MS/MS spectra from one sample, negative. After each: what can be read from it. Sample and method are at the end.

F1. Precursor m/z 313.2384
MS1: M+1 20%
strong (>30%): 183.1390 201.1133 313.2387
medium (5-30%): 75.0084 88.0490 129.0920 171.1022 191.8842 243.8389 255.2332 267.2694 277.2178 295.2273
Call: Ion formula C18H33O4-; adduct and structure open. Class: Fatty Acyls. (p = 1.00). RT 7.6 min. CE 30.
Peak formulas, by exact mass: 313.2387: precursor; 295.2273: C18H31O3- loss of H2O; 277.2178: C18H29O2- loss of 2 H2O; 255.2332: C16H31O2- loss of C2H2O2; 201.1133: C10H17O4- loss of C8H16; 183.1390: C11H19O2- loss of C7H14O2; 171.1022: C9H15O3- loss of C9H18O; 129.0920: C7H13O2- loss of C11H20O2; 75.0084: C2H3O3-

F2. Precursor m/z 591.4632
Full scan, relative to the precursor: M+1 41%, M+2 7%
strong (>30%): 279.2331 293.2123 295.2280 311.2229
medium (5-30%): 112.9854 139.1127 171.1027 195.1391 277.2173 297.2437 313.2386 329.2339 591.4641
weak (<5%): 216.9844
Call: Ion formula C36H63O6-; adduct and structure open. (p = 0.99). RT 7.6 min. CE 30.
Peak formulas, by exact mass: 591.4641: precursor; 329.2339: C18H33O5-; 313.2386: C18H33O4-; 311.2229: C18H31O4-; 297.2437: C18H33O3-; 295.2280: C18H31O3-; 293.2123: C18H29O3-; 279.2331: C18H31O2-; 277.2173: C18H29O2-; 195.1391: C12H19O2-; 171.1027: C9H15O3-; 139.1127: C9H15O-

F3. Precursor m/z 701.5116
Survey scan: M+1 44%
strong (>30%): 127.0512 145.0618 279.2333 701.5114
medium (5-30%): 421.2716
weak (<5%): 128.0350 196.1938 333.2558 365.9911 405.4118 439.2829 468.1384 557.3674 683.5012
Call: Tentative composition C41H69N2O7-. (p = 0.66). RT 7.7 min. CE 30.
Peak formulas, by exact mass: 701.5114: precursor; 683.5012: C41H67N2O6- loss of H2O; 439.2829: C23H39N2O6-; 421.2716: C23H37N2O5-; 405.4118: C28H53O-; 333.2558: C20H33N2O2-; 279.2333: C18H31O2-; 145.0618: C5H9N2O3-; 128.0350: C5H6NO3-; 127.0512: C5H7N2O2-

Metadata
Species: Helicoverpa armigera
Instrument: Thermo Fusion Tribrid Orbitrap
Study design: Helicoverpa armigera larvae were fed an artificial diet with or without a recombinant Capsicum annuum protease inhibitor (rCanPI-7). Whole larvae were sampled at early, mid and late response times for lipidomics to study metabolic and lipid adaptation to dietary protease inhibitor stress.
Time: mid response (12-24 h)
Medium: artificial diet
Treatment: artificial diet (control)
Material: whole larvae
Method: negative mode
Study: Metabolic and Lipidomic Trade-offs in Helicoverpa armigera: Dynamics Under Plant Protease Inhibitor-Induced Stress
